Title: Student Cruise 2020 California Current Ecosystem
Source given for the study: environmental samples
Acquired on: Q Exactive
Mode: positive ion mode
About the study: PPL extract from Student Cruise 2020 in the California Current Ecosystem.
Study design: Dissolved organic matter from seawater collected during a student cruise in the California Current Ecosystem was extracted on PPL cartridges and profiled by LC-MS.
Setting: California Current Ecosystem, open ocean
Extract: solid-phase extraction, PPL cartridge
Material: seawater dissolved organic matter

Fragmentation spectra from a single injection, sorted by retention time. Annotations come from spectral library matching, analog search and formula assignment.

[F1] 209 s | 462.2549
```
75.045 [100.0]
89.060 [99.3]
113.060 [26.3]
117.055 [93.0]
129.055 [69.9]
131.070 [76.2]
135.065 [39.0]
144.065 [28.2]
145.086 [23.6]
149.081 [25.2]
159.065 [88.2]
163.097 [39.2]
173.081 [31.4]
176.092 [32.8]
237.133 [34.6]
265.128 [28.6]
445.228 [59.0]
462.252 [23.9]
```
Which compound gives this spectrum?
Composition C18H40NO12+; not identified further.
Fragment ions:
  75.045: C3H7O2+
  89.060: C4H9O2+
  113.060: C6H9O2+
  117.055: C5H9O3+
  129.055: C6H9O3+
  131.070: C6H11O3+
  135.065: C5H11O4+
  145.086: C7H13O3+
  149.081: C6H13O4+
  159.065: C7H11O4+
  163.097: C7H15O4+
  173.081: C8H13O4+
  176.092: C7H14NO4+
  237.133: C10H21O6+
  462.252: C18H40NO12+ precursor

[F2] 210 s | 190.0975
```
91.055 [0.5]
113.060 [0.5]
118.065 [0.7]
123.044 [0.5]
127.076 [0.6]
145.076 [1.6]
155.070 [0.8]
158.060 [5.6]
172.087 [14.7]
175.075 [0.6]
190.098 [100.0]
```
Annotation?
Composition C10H12N3O+; not identified further.
Fragment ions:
  118.065: C8H8N+ loss of C2H4N2O
  145.076: C9H9N2+ loss of CH3NO
  172.087: C10H10N3+ loss of H2O
  190.098: C10H12N3O+ precursor

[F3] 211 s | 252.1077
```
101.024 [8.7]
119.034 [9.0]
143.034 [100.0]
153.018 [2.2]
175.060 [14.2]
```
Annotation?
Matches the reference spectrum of Trimethyl citrate. Formula C9H14O7, ion [M+NH4]+, structure COC(=O)CC(O)(CC(=O)OC)C(=O)OC. (Organic acids and derivatives / Carboxylic acids and derivatives).
Fragment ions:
  101.024: C4H5O3+
  119.034: C4H7O4+
  143.034: C6H7O4+
  153.018: C7H5O4+ loss of C2H13NO3
  175.060: C7H11O5+ loss of C2H7NO2

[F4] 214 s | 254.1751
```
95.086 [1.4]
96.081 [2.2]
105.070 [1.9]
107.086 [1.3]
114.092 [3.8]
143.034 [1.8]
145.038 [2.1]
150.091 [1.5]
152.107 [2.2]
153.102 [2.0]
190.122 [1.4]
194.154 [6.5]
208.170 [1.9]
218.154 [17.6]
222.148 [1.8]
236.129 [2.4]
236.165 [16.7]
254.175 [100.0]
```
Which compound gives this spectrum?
C14H24NO3+; most likely C14H23NO3 as [M+H]+. No structure assigned.
Fragment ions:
  95.086: C7H11+
  96.081: C6H10N+
  105.070: C8H9+
  107.086: C8H11+
  114.092: C6H12NO+
  150.091: C9H12NO+
  152.107: C9H14NO+
  190.122: C12H16NO+ loss of C2H8O2
  194.154: C12H20NO+ loss of C2H4O2
  208.170: C13H22NO+ loss of CH2O2
  218.154: C14H20NO+ loss of 2 H2O
  236.165: C14H22NO2+ loss of H2O
  254.175: C14H24NO3+ precursor

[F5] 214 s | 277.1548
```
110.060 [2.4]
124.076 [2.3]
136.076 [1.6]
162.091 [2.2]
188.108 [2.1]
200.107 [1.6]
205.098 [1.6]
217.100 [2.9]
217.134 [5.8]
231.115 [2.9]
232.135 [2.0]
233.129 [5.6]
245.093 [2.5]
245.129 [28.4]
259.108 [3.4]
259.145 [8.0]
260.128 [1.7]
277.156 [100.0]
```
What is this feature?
Composition C15H21N2O3+; not identified further.
Fragment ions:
  110.060: C6H8NO+
  124.076: C7H10NO+
  136.076: C8H10NO+
  162.091: C10H12NO+
  188.108: C12H14NO+ loss of C3H7NO2
  200.107: C13H14NO+ loss of C2H7NO2
  205.098: C11H13N2O2+ loss of C4H8O
  217.134: C13H17N2O+ loss of C2H4O2
  232.135: C14H18NO2+ loss of CH3NO
  233.129: C13H17N2O2+ loss of C2H4O
  245.129: C14H17N2O2+ loss of CH4O
  259.145: C15H19N2O2+ loss of H2O
  260.128: C15H18NO3+ loss of NH3
  277.156: C15H21N2O3+ precursor

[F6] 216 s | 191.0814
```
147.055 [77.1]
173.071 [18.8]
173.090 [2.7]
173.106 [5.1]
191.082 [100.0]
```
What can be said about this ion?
C10H11N2O2+; most likely C10H10N2O2 as [M+H]+. No structure assigned.
Fragment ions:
  147.055: C8H7N2O+ loss of C2H4O
  173.071: C10H9N2O+ loss of H2O
  191.082: C10H11N2O2+ precursor
Candidates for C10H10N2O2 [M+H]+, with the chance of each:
  3-(2-Hydroxyethyl)quinazolin-4(3H)-one, O=c1c2ccccc2ncn1CCO, p=0.10
  2-[(1S)-1-hydroxyethyl]-1H-quinazolin-4-one, CC(O)c1nc(O)c2ccccc2n1, p=0.05
  something else, p=0.85

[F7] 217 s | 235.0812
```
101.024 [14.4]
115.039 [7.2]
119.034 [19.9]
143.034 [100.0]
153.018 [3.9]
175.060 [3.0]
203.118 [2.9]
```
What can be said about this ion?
C9H15O7+; most likely C9H14O7 as [M+H]+. No structure assigned.
Fragment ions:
  101.024: C4H5O3+
  115.039: C5H7O3+
  119.034: C4H7O4+
  143.034: C6H7O4+ loss of C3H8O3
Candidates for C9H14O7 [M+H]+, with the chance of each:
  Trimethyl citrate, COC(=O)CC(O)(CC(=O)OC)C(=O)OC, p=0.30
  3-ethoxycarbonyl-3-hydroxy-5-methoxy-5-oxopentanoic acid, CCOC(=O)C(O)(CC(=O)O)CC(=O)OC, p=0.05
  something else, p=0.65

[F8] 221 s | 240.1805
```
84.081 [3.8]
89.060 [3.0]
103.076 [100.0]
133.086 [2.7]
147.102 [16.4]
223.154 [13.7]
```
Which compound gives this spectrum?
C10H22O5, seen as [M+NH4]+; assigned to Tetraglyme, COCCOCCOCCOCCOC. Class: Organooxygen compounds.
Fragment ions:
  103.076: C5H11O2+ from *CCOCCOC
  147.102: C7H15O3+ from *CCOCCOCCOC
  223.154: C10H23O5+ loss of NH3
Candidates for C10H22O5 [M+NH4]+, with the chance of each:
  Tetraglyme, COCCOCCOCCOCCOC, p=0.97
  something else, p=0.03

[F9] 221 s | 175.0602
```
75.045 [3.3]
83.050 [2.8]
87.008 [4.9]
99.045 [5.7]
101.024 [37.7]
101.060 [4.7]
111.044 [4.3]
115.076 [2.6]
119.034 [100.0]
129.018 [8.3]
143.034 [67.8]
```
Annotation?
Composition C7H11O5+; not identified further. Class: Keto acids and derivatives.
Fragment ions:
  87.008: C3H3O3+ loss of C4H8O2
  99.045: C5H7O2+ loss of C2H4O3
  101.024: C4H5O3+ loss of C3H6O2
  101.060: C5H9O2+ loss of C2H2O3
  111.044: C6H7O2+ loss of CH2O2 + H2O
  119.034: C4H7O4+ loss of C3H4O
  129.018: C5H5O4+ loss of C2H6O
  143.034: C6H7O4+ loss of CH4O

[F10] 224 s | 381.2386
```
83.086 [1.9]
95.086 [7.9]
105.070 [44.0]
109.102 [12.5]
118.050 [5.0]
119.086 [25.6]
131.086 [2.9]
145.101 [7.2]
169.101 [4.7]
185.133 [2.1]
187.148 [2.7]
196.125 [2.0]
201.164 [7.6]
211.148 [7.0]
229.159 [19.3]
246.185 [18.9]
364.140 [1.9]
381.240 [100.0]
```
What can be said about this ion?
Formula C20H32N2O5 ([M+H]+), rings plus double bonds: 6. No structure assigned.
Fragment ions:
  83.086: C6H11+
  95.086: C7H11+
  105.070: C8H9+
  109.102: C8H13+
  118.050: C4H8NO3+
  119.086: C9H11+
  131.086: C10H11+
  145.101: C11H13+
  169.101: C13H13+
  185.133: C14H17+
  187.148: C14H19+
  201.164: C15H21+
  229.159: C16H21O+
  246.185: C16H24NO+
  381.240: C20H33N2O5+ precursor

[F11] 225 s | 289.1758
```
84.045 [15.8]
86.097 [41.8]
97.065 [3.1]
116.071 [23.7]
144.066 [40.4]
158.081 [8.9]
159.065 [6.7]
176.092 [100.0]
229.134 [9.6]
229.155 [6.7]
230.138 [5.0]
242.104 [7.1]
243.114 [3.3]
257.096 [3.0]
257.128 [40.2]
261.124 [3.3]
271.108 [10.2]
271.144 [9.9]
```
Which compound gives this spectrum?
C13H25N2O5+; most likely C13H24N2O5 as [M+H]+. No structure assigned. Class: Carboxylic acids and derivatives.
Fragment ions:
  84.045: C4H6NO+
  86.097: C5H12N+
  116.071: C5H10NO2+
  144.066: C6H10NO3+
  158.081: C7H12NO3+
  159.065: C7H11O4+
  176.092: C7H14NO4+
  229.155: C11H21N2O3+ loss of C2H4O2

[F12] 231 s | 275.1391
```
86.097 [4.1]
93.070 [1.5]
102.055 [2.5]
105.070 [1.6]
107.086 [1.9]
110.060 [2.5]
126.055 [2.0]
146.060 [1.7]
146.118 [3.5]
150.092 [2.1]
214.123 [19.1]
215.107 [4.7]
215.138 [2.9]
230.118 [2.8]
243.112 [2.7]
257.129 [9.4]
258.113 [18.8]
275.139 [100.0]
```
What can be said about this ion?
Composition C15H19N2O3+; not identified further.
Fragment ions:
  86.097: C5H12N+
  93.070: C7H9+
  102.055: C4H8NO2+
  105.070: C8H9+
  107.086: C8H11+
  110.060: C6H8NO+
  126.055: C6H8NO2+
  146.060: C9H8NO+
  150.092: C9H12NO+
  214.123: C14H16NO+ loss of CH3NO2
  215.107: C14H15O2+ loss of CH4N2O
  230.118: C14H16NO2+ loss of CH3NO
  257.129: C15H17N2O2+ loss of H2O
  258.113: C15H16NO3+ loss of NH3
  275.139: C15H19N2O3+ precursor

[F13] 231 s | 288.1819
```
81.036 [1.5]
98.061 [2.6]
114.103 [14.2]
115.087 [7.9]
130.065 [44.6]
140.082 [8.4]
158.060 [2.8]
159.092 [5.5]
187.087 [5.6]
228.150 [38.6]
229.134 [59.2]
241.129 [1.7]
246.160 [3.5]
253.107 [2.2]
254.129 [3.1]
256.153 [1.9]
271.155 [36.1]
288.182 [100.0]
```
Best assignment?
C15H22N5O+; most likely C15H21N5O as [M+H]+. No structure assigned.
Fragment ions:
  98.061: C5H8NO+
  114.103: C5H12N3+
  115.087: C5H11N2O+
  130.065: C9H8N+
  140.082: C6H10N3O+
  158.060: C10H8NO+
  159.092: C10H11N2+
  187.087: C11H11N2O+
  228.150: C14H18N3+ loss of CH4N2O
  229.134: C14H17N2O+ loss of CH5N3
  246.160: C14H20N3O+ loss of CH2N2
  271.155: C15H19N4O+ loss of NH3
  288.182: C15H22N5O+ precursor
Candidates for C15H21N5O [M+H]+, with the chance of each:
  NC(N)=NCCCCNC(=O)Cc1c[nH]c2ccccc12, p=0.48
  something else, p=0.52

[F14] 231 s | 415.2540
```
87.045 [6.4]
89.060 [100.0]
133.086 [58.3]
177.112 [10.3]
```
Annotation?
Level 3: C18H38O10 | [M+H]+ | Nonaethylene glycol or isomer | OCCOCCOCCOCCOCCOCCOCCOCCOCCO.
Fragment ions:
  87.045: C4H7O2+
  89.060: C4H9O2+
  177.112: C8H17O4+

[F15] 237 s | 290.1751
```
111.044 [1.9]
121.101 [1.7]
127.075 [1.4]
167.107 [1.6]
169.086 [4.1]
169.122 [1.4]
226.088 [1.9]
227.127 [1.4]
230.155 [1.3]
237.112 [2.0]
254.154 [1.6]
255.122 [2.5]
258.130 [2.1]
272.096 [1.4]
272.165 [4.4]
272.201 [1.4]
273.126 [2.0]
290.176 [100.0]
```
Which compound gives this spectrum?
Composition C17H24NO3+; not identified further.
Fragment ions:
  111.044: C6H7O2+
  121.101: C9H13+
  127.075: C7H11O2+
  167.107: C10H15O2+
  169.086: C9H13O3+
  169.122: C10H17O2+
  230.155: C15H20NO+ loss of C2H4O2
  254.154: C17H20NO+ loss of 2 H2O
  272.165: C17H22NO2+ loss of H2O
  290.176: C17H24NO3+ precursor

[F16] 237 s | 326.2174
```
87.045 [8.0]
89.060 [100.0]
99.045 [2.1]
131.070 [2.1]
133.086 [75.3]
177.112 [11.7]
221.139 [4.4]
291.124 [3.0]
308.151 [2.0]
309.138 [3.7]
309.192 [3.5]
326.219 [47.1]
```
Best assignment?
C14H32NO7+; most likely C14H28O7 as [M+NH4]+. No structure assigned.
Fragment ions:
  87.045: C4H7O2+
  89.060: C4H9O2+
  177.112: C8H17O4+
  221.139: C10H21O5+
  326.219: C14H32NO7+ precursor
Candidates, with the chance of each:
  21-Crown-7, C1COCCOCCOCCOCCOCCOCCO1 as [M+NH4]+, p=0.45
  C=COCCOCCOCCOCCOCCOCCO as [M+NH4]+, p=0.12
  2-methyl-1,3,6,9,12,15,18-heptaoxacycloicosane, CC1OCCOCCOCCOCCOCCOCCO1 as [M+NH4]+, p=0.07
  NCCOCCOCCOCCOCCOCCOCCO as [M+H]+, p=0.03
  something else, p=0.33

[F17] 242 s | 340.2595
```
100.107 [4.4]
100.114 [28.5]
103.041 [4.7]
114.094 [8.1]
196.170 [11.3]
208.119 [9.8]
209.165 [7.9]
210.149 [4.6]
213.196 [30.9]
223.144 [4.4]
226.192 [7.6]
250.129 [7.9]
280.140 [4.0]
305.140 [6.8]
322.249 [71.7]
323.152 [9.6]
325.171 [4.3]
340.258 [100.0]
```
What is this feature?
Unknown.

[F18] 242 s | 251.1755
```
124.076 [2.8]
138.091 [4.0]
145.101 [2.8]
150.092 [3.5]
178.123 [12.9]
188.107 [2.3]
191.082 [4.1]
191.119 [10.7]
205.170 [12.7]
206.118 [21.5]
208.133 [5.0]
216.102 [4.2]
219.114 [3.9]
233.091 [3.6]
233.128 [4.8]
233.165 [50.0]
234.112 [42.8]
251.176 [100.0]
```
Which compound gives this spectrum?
C14H23N2O2+; most likely C14H22N2O2 as [M+H]+. No structure assigned.
Fragment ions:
  124.076: C7H10NO+
  138.091: C8H12NO+
  145.101: C11H13+
  150.092: C9H12NO+
  178.123: C11H16NO+ loss of C3H7NO
  188.107: C12H14NO+ loss of C2H9NO
  191.119: C11H15N2O+ loss of C3H8O
  205.170: C13H21N2+ loss of CH2O2
  206.118: C12H16NO2+ loss of C2H7N
  208.133: C12H18NO2+ loss of C2H5N
  233.165: C14H21N2O+ loss of H2O
  251.176: C14H23N2O2+ precursor

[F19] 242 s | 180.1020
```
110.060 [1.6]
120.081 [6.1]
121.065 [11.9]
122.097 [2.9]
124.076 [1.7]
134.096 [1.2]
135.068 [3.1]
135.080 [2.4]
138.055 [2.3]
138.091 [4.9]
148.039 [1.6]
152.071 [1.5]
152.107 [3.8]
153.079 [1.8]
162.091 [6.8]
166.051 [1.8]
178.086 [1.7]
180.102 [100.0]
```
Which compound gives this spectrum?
Composition C10H14NO2+; not identified further.
Fragment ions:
  110.060: C6H8NO+ loss of C4H6O
  120.081: C8H10N+ loss of C2H4O2
  121.065: C8H9O+ loss of C2H5NO
  122.097: C8H12N+ loss of C2H2O2
  124.076: C7H10NO+ loss of C3H4O
  134.096: C9H12N+ loss of CH2O2
  135.068: C8H9NO+•
  135.080: C9H11O+ loss of CH3NO
  138.055: C7H8NO2+ loss of C3H6
  138.091: C8H12NO+ loss of C2H2O
  152.071: C8H10NO2+ loss of C2H4
  152.107: C9H14NO+ loss of CO
  153.079: C8H11NO2+•
  162.091: C10H12NO+ loss of H2O
  180.102: C10H14NO2+ precursor

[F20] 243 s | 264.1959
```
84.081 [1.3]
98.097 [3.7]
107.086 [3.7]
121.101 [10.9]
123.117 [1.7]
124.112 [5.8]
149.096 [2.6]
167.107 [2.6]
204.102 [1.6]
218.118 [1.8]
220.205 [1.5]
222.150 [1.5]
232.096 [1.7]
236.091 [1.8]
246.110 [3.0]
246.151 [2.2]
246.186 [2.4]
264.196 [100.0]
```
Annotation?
Composition C16H26NO2+; not identified further.
Fragment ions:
  84.081: C5H10N+
  98.097: C6H12N+
  107.086: C8H11+
  121.101: C9H13+
  123.117: C9H15+
  124.112: C8H14N+
  149.096: C10H13O+
  167.107: C10H15O2+ loss of C6H11N
  222.150: C13H20NO2+ loss of C3H6
  246.186: C16H24NO+ loss of H2O
  264.196: C16H26NO2+ precursor

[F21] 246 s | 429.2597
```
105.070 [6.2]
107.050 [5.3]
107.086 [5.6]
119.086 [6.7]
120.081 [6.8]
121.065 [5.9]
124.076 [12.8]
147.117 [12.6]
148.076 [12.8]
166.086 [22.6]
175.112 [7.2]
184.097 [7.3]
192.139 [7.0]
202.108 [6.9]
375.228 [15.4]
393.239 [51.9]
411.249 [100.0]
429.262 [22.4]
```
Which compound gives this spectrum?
C21H37N2O7+; most likely C21H36N2O7 as [M+H]+. No structure assigned.
Fragment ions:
  105.070: C8H9+
  107.050: C7H7O+
  107.086: C8H11+
  119.086: C9H11+
  120.081: C8H10N+
  121.065: C8H9O+
  124.076: C7H10NO+
  147.117: C11H15+
  148.076: C9H10NO+
  166.086: C9H12NO2+
  175.112: C12H15O+
  184.097: C9H14NO3+
  192.139: C12H18NO+
  202.108: C9H16NO4+
  375.228: C21H31N2O4+ loss of 3 H2O
  393.239: C21H33N2O5+ loss of 2 H2O
  411.249: C21H35N2O6+ loss of H2O
  429.262: C21H37N2O7+ precursor

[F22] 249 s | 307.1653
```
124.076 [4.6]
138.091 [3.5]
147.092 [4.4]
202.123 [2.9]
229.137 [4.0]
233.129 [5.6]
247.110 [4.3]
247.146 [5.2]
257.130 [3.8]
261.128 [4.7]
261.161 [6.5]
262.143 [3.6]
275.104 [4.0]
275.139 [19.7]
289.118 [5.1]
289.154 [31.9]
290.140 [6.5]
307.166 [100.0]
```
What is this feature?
Composition C16H23N2O4+; not identified further.
Fragment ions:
  124.076: C7H10NO+
  138.091: C8H12NO+
  147.092: C9H11N2+
  202.123: C13H16NO+
  233.129: C13H17N2O2+ loss of C3H6O2
  257.130: C15H17N2O2+ loss of CH6O2
  261.161: C15H21N2O2+ loss of CH2O2
  275.139: C15H19N2O3+ loss of CH4O
  289.154: C16H21N2O3+ loss of H2O
  290.140: C16H20NO4+ loss of NH3
  307.166: C16H23N2O4+ precursor

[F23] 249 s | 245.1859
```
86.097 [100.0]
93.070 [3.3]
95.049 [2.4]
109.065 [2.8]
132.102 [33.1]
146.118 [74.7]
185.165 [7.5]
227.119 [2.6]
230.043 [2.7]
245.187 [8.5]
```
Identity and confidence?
C12H25N2O3+; most likely C12H24N2O3 as [M+H]+. No structure assigned. Class: Carboxylic acids and derivatives.
Fragment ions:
  86.097: C5H12N+
  132.102: C6H14NO2+
  146.118: C7H16NO2+ loss of C5H9NO
  185.165: C10H21N2O+ loss of C2H4O2
  245.187: C12H25N2O3+ precursor
Candidates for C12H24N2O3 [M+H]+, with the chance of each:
  COC(=O)C(CC(C)C)NC(=O)C(N)C(C)C, p=0.12
  something else, p=0.88

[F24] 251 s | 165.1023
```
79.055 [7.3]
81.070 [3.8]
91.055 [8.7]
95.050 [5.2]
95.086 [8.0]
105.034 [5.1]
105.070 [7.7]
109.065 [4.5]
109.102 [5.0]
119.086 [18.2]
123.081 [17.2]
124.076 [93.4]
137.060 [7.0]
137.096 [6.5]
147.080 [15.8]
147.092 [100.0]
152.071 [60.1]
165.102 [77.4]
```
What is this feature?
Composition C9H13N2O+; not identified further. Class: Pyridines and derivatives.
Fragment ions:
  79.055: C6H7+ loss of C3H6N2O
  91.055: C7H7+ loss of C2H6N2O
  95.050: C6H7O+ loss of C3H6N2
  95.086: C7H11+ loss of C2H2N2O
  105.034: C7H5O+ loss of C2H8N2
  105.070: C8H9+ loss of CH4N2O
  109.065: C7H9O+ loss of C2H4N2
  109.102: C8H13+ loss of CN2O
  123.081: C8H11O+ loss of CH2N2
  124.076: C7H10NO+ loss of C2H3N
  147.092: C9H11N2+ loss of H2O
  165.102: C9H13N2O+ precursor

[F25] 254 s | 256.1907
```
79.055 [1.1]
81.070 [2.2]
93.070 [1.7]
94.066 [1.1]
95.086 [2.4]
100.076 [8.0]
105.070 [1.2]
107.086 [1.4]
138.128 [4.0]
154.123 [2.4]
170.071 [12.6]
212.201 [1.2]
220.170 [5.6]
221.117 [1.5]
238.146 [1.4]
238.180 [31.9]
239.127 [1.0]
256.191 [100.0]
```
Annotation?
Composition C14H26NO3+; not identified further.
Fragment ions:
  81.070: C6H9+
  93.070: C7H9+
  95.086: C7H11+
  100.076: C5H10NO+
  107.086: C8H11+
  138.128: C9H16N+
  154.123: C9H16NO+
  220.170: C14H22NO+ loss of 2 H2O
  238.180: C14H24NO2+ loss of H2O
  256.191: C14H26NO3+ precursor

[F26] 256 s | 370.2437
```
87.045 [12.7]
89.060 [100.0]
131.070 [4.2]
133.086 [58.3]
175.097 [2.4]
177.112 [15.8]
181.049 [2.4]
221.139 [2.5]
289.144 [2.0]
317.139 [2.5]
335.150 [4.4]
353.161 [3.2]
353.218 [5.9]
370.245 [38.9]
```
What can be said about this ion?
C16H36NO8+; most likely C16H32O8 as [M+NH4]+. No structure assigned.
Fragment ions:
  87.045: C4H7O2+
  89.060: C4H9O2+
  131.070: C6H11O3+
  177.112: C8H17O4+
  353.218: C16H33O8+ loss of NH3
  370.245: C16H36NO8+ precursor
Candidates, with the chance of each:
  1,4,7,10,13,16,19,22-octaoxacyclotetracosane, C1COCCOCCOCCOCCOCCOCCOCCO1 as [M+NH4]+, p=0.35
  NCCOCCOCCOCCOCCOCCOCCOCCO as [M+H]+, p=0.04
  something else, p=0.61

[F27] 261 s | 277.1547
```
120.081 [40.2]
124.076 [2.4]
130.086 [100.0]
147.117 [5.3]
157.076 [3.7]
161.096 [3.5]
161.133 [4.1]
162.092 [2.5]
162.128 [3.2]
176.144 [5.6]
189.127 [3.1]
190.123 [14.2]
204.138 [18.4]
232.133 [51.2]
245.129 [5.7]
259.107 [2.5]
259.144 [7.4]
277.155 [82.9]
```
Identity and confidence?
C15H21N2O3+; most likely C15H20N2O3 as [M+H]+. No structure assigned.
Fragment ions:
  120.081: C8H10N+
  130.086: C6H12NO2+
  147.117: C11H15+
  161.133: C12H17+
  176.144: C12H18N+
  190.123: C12H16NO+ loss of C3H5NO2
  204.138: C13H18NO+ loss of C2H3NO2
  232.133: C14H18NO2+ loss of CH3NO
  245.129: C14H17N2O2+ loss of CH4O
  259.144: C15H19N2O2+ loss of H2O
  277.155: C15H21N2O3+ precursor

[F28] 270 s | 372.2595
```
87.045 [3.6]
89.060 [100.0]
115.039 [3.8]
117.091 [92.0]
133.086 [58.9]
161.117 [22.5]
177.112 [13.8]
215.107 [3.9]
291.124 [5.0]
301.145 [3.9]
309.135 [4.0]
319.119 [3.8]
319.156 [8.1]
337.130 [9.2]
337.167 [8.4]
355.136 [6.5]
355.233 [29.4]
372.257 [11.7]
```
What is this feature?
C16H38NO8+; most likely C16H34O8 as [M+NH4]+. No structure assigned. Class: Organooxygen compounds.
Fragment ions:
  89.060: C4H9O2+
  117.091: C6H13O2+
  161.117: C8H17O3+
  177.112: C8H17O4+
  355.233: C16H35O8+ loss of NH3
  372.257: C16H38NO8+ precursor
Candidates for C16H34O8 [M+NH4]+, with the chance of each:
  CCOCCOCCOCCOCCOCCOCCOCCO, p=0.44
  something else, p=0.56

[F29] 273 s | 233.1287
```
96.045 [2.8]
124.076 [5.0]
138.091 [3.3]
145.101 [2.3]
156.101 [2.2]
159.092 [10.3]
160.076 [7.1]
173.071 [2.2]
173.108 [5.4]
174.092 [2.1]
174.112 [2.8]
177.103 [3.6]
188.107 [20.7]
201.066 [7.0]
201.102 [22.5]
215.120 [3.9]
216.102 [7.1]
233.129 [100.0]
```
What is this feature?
Composition C13H17N2O2+; not identified further.
Fragment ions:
  96.045: C5H6NO+
  124.076: C7H10NO+
  138.091: C8H12NO+ loss of C5H5NO
  145.101: C11H13+ loss of C2H4N2O2
  159.092: C10H11N2+ loss of C3H6O2
  160.076: C10H10NO+ loss of C3H7NO
  173.071: C10H9N2O+ loss of C3H8O
  173.108: C11H13N2+ loss of C2H4O2
  174.092: C11H12NO+ loss of C2H5NO
  177.103: C10H13N2O+ loss of C3H4O
  188.107: C12H14NO+ loss of CH3NO
  201.102: C12H13N2O+ loss of CH4O
  216.102: C13H14NO2+ loss of NH3
  233.129: C13H17N2O2+ precursor
